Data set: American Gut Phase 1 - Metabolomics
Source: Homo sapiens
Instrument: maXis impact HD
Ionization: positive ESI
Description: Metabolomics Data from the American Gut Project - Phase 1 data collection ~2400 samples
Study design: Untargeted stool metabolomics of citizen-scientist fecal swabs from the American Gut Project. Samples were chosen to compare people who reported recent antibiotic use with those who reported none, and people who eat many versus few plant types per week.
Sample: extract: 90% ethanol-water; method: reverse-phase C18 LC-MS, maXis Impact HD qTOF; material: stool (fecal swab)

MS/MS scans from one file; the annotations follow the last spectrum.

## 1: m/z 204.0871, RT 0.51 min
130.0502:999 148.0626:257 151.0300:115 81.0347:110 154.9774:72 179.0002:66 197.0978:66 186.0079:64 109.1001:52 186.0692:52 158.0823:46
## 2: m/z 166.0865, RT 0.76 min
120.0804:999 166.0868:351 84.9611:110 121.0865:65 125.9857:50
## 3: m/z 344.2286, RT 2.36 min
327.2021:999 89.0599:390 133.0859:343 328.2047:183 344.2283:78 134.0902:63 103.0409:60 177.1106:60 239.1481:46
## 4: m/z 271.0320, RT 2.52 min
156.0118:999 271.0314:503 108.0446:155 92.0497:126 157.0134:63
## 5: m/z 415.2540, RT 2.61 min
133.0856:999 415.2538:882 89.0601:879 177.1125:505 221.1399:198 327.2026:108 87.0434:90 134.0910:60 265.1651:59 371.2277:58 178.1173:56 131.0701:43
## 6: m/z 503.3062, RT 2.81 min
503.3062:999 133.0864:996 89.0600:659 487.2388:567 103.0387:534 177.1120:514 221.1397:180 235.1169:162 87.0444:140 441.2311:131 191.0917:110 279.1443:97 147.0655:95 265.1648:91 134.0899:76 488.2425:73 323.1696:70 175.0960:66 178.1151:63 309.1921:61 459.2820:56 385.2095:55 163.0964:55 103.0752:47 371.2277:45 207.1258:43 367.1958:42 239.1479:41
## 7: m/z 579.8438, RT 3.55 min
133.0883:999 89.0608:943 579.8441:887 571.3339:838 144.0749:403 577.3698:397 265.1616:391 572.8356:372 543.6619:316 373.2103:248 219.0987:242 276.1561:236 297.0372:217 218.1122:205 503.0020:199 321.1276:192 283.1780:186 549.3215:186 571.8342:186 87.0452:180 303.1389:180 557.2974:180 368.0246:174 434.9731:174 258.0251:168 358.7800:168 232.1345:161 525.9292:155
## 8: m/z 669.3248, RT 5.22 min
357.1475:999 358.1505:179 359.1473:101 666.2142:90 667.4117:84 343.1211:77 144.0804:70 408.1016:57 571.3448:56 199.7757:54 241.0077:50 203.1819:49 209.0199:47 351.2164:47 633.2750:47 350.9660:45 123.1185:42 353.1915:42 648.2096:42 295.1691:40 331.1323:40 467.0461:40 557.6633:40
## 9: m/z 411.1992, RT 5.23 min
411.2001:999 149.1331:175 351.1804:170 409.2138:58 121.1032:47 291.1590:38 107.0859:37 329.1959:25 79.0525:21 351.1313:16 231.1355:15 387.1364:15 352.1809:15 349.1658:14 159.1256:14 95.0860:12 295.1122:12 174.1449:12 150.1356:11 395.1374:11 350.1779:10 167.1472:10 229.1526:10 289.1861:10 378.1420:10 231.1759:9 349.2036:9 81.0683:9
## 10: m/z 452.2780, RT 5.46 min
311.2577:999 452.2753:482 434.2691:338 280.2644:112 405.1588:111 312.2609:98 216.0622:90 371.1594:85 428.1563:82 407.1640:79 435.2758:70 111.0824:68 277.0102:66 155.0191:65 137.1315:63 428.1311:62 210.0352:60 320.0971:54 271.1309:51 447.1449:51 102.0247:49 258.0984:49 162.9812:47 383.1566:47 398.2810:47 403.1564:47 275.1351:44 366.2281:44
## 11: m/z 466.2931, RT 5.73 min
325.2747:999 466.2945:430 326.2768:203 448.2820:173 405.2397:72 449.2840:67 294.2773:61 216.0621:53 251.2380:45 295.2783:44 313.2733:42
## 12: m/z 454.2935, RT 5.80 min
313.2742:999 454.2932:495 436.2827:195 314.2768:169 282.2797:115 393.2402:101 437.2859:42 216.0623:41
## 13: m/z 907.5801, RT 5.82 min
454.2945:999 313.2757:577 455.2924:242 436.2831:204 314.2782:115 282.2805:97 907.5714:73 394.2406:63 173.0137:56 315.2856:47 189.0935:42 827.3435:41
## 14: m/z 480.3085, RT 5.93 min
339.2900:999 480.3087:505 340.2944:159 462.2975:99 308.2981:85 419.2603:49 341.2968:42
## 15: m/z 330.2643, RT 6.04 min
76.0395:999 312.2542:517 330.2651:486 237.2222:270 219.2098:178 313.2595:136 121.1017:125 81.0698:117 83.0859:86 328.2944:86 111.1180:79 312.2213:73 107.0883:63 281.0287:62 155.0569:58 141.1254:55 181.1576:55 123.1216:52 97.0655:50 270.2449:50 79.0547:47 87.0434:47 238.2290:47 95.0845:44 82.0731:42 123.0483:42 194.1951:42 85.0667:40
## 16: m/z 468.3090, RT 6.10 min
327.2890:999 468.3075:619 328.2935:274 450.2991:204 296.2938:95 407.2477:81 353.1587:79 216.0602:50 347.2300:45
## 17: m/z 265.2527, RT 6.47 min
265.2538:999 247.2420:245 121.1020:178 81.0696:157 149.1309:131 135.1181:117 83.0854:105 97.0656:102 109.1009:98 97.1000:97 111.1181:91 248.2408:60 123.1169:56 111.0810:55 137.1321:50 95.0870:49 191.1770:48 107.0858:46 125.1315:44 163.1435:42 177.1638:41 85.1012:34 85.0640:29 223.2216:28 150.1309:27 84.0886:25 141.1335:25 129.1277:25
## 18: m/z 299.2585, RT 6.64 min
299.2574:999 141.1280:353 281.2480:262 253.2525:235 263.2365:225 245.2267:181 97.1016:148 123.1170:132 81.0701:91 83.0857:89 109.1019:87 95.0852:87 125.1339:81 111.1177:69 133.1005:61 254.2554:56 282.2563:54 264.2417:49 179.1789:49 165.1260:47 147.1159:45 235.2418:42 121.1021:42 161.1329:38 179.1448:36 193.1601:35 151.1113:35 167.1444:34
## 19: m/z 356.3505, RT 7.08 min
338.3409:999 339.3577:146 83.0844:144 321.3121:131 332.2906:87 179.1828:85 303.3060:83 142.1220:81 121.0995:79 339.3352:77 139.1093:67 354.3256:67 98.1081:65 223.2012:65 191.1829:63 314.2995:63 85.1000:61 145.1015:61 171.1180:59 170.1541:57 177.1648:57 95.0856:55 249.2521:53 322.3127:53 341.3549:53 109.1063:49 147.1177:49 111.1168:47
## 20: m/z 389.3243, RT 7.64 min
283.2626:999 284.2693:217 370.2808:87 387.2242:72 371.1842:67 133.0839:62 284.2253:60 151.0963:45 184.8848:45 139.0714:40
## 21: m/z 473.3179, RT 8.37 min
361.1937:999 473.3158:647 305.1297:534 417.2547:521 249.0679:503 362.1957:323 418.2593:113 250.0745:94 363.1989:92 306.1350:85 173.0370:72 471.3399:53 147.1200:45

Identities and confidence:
1 (204.0871): The ion is C8H14NO5+.
Peak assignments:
- 130.0502 C5H8NO3+ (C3H6O2 lost)
2 (166.0865): Phenylalanine, NC(Cc1ccccc1)C(=O)O; C9H11NO2, [M+H]+. No standard was run.
Possible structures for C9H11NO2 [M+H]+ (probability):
- Phenylalanine, NC(Cc1ccccc1)C(=O)O: 0.91
- none of these: 0.09
Peak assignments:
- 166.0868 precursor
- 120.0804 C8H10N+ phenylalanine immonium
3 (344.2286): heptaethylene glycol, OCCOCCOCCOCCOCCOCCOCCO; C14H30O8, [M+NH4]+. No standard was run.
Possible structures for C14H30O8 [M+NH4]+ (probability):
- heptaethylene glycol, OCCOCCOCCOCCOCCOCCOCCO: 0.96
- none of these: 0.04
Peak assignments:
- 344.2283 precursor
- 327.2021 C14H31O8+ (NH3 lost)
- 239.1481 C10H23O6+ (C4H11NO2 lost)
- 133.0859 C6H13O3+
- 89.0599 C4H9O2+
4 (271.0320): Neutral formula C9H10N4O2S2 ([M+H]+); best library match sulfamethizole, SMILES c1cc(N)ccc1S(=O)(=O)Nc1nnc(C)s1.
Peak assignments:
- 271.0314 precursor
- 156.0118 C6H6NO2S+ (C3H5N3S lost)
- 108.0446 C6H6NO+ (C3H5N3OS2 lost)
- 92.0497 C6H6N+ (C3H5N3O2S2 lost)
5 (415.2540): C18H38O10, seen as [M+H]+. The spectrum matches Nonaethylene glycol, OCCOCCOCCOCCOCCOCCOCCOCCOCCO (MSI level 2). Stereochemistry is not determined.
Peak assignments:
- 415.2538 precursor
- 371.2277 C16H35O9+ (C2H4O lost)
- 327.2026 C14H31O8+ (C4H8O2 lost)
- 265.1651 C12H25O6+ (C6H14O4 lost)
- 177.1125 C8H17O4+
- 133.0856 C6H13O3+
- 131.0701 C6H11O3+
- 89.0601 C4H9O2+
- 87.0434 C4H7O2+
6 (503.3062): The ion is C22H47O12+.
Peak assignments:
- 503.3062 precursor
- 441.2311 C19H37O11+ (C3H10O lost)
- 371.2277 C16H35O9+ (C6H12O3 lost)
- 309.1921 C14H29O7+ (C8H18O5 lost)
- 265.1648 C12H25O6+
- 239.1479 C10H23O6+
- 235.1169 C10H19O6+
- 191.0917 C8H15O5+
- 177.1120 C8H17O4+
- 175.0960 C8H15O4+
- 163.0964 C7H15O4+
- 147.0655 C6H11O4+
- 133.0864 C6H13O3+
- 103.0752 C5H11O2+
- 103.0387 C4H7O3+
- 89.0600 C4H9O2+
- 87.0444 C4H7O2+
7 (579.8438): Not annotated.
8 (669.3248): Not annotated.
9 (411.1992): Ion C19H32NaO8+, likely [M+Na]+ of C19H32O8; structure open.
Peak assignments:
- 411.2001 precursor
- 351.1804 C19H27O6+ (H5NaO2 lost)
- 329.1959 C17H29O6+ (C2H3NaO2 lost)
- 291.1590 C17H23O4+ (C2H9NaO4 lost)
- 231.1355 C13H20NaO2+ (C6H12O6 lost)
- 149.1331 C11H17+
- 107.0859 C8H11+
- 95.0860 C7H11+
10 (452.2780): LPE 16:1, C21H42NO7P, [M+H]+; lysophosphatidylethanolamine by its class-specific fragments.
Peak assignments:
- 452.2753 precursor
- 311.2577 C19H35O3+ (C2H8NO4P lost)
- 280.2644 C18H34NO+ (C3H9O6P lost)
- 271.1309 C10H24O6P+ (C11H19NO lost)
- 216.0622 C5H15NO6P+
- 137.1315 C10H17+
11 (466.2931): LPE 17:1, C22H44NO7P, [M+H]+; lysophosphatidylethanolamine by its class-specific fragments.
Peak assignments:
- 466.2945 precursor
- 448.2820 C22H43NO6P+ (H2O lost)
- 405.2397 C20H38O6P+ (C2H7NO lost)
- 325.2747 C20H37O3+ (C2H8NO4P lost)
- 313.2733 C19H37O3+ (C3H8NO4P lost)
- 294.2773 C19H36NO+ (C3H9O6P lost)
- 251.2380 C17H31O+
- 216.0621 C5H15NO6P+
12 (454.2935): LPE 16:0, C21H44NO7P, [M+H]+; lysophosphatidylethanolamine by its class-specific fragments.
Peak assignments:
- 454.2932 precursor
- 436.2827 C21H43NO6P+ (H2O lost)
- 393.2402 C19H38O6P+ (C2H7NO lost)
- 313.2742 C19H37O3+ (C2H8NO4P lost)
- 282.2797 C18H36NO+ (C3H9O6P lost)
- 216.0623 C5H15NO6P+
13 (907.5801): The ion is C42H89N2O14P2+.
14 (480.3085): Fragments are those of a lysophosphatidylethanolamine. Mass fits LPE 18:1, C23H46NO7P, as [M+H]+.
Peak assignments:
- 480.3087 precursor
- 462.2975 C23H45NO6P+ (H2O lost)
- 339.2900 C21H39O3+ (C2H8NO4P lost)
15 (330.2643): C18H35NO4, [M+H]+: 3-hydroxyhexadecanoyl glycine or an isomer (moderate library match). CCCCCCCCCCCCCC(O)CC(=O)NCC(=O)O Chain, branch and double-bond positions are not determined.
Peak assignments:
- 330.2651 precursor
- 312.2542 C18H34NO3+ (H2O lost)
- 237.2222 C16H29O+ (C2H7NO3 lost)
- 219.2098 C16H27+ (C2H9NO4 lost)
- 121.1017 C9H13+
- 97.0655 C6H9O+
- 95.0845 C7H11+
- 83.0859 C6H11+
- 81.0698 C6H9+
- 79.0547 C6H7+
- 76.0395 C2H6NO2+
16 (468.3090): Lipid: LPE 17:0 (C22H46NO7P, [M+H]+). The spectrum gives chain length, not branching or attachment site.
Peak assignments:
- 468.3075 precursor
- 450.2991 C22H45NO6P+ (H2O lost)
- 327.2890 C20H39O3+ (C2H8NO4P lost)
- 296.2938 C19H38NO+ (C3H9O6P lost)
17 (265.2527): The ion is C18H33O+.
Peak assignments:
- 265.2538 precursor
- 247.2420 C18H31+ (H2O lost)
- 177.1638 C13H21+ (C5H12O lost)
- 137.1321 C10H17+ (C8H16O lost)
- 129.1277 C8H17O+ (C10H16 lost)
- 125.1315 C9H17+ (C9H16O lost)
- 123.1169 C9H15+ (C9H18O lost)
- 111.0810 C7H11O+ (C11H22 lost)
- 109.1009 C8H13+ (C10H20O lost)
- 107.0858 C8H11+ (C10H22O lost)
- 97.1000 C7H13+ (C11H20O lost)
- 97.0656 C6H9O+ (C12H24 lost)
- 85.1012 C6H13+ (C12H20O lost)
- 85.0640 C5H9O+ (C13H24 lost)
- 83.0854 C6H11+ (C12H22O lost)
- 81.0696 C6H9+ (C12H24O lost)
18 (299.2585): The ion is C18H35O3+.
Peak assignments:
- 299.2574 precursor
- 281.2480 C18H33O2+ (H2O lost)
- 263.2365 C18H31O+ (2 H2O lost)
- 253.2525 C17H33O+ (CH2O2 lost)
- 245.2267 C18H29+ (3 H2O lost)
- 235.2418 C17H31+ (CH2O2 + H2O lost)
- 179.1789 C13H23+ (C5H12O3 lost)
- 161.1329 C12H17+ (C6H18O3 lost)
- 151.1113 C10H15O+ (C8H20O2 lost)
- 147.1159 C11H15+ (C7H20O3 lost)
- 141.1280 C9H17O+ (C9H18O2 lost)
- 133.1005 C10H13+ (C8H22O3 lost)
- 123.1170 C9H15+ (C9H20O3 lost)
- 109.1019 C8H13+ (C10H22O3 lost)
- 97.1016 C7H13+
- 95.0852 C7H11+
- 83.0857 C6H11+
- 81.0701 C6H9+
19 (356.3505): The ion is C22H46NO2+.
Peak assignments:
- 338.3409 C22H44NO+ (H2O lost)
- 170.1541 C10H20NO+ (C12H26O lost)
- 142.1220 C8H16NO+
- 111.1168 C8H15+
- 95.0856 C7H11+
- 83.0844 C6H11+
20 (389.3243): Ion C22H45O5+, likely [M+H]+ of C22H44O5; structure open.
Possible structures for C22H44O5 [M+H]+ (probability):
- 2-[2-(2-hydroxyethoxy)ethoxy]ethyl hexadecanoate, CCCCCCCCCCCCCCCC(=O)OCCOCCOCCO: 0.53
- none of these: 0.47
Peak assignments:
- 283.2626 C18H35O2+ (C4H10O3 lost)
- 151.0963 C6H15O4+
21 (473.3179): Ion C29H46O3P+, likely [M+H]+ of C29H45O3P; structure open.
Possible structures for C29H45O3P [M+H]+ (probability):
- CC(C)(C)c1ccc(OP(C)(=O)Oc2ccc(C(C)(C)C)cc2C(C)(C)C)c(C(C)(C)C)c1: 0.25
- bis(2,4-ditert-butylphenyl) methyl phosphite, COP(Oc1ccc(C(C)(C)C)cc1C(C)(C)C)Oc1ccc(C(C)(C)C)cc1C(C)(C)C: 0.14
- Cc1cc(C(C)(C)C)c(OP(O)Oc2ccc(C(C)(C)C)cc2C(C)(C)C)c(C(C)(C)C)c1: 0.11
- none of these: 0.50
Peak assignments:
- 473.3158 precursor
- 417.2547 C25H38O3P+ (C4H8 lost)
- 361.1937 C21H30O3P+ (C8H16 lost)
- 305.1297 C17H22O3P+ (C12H24 lost)
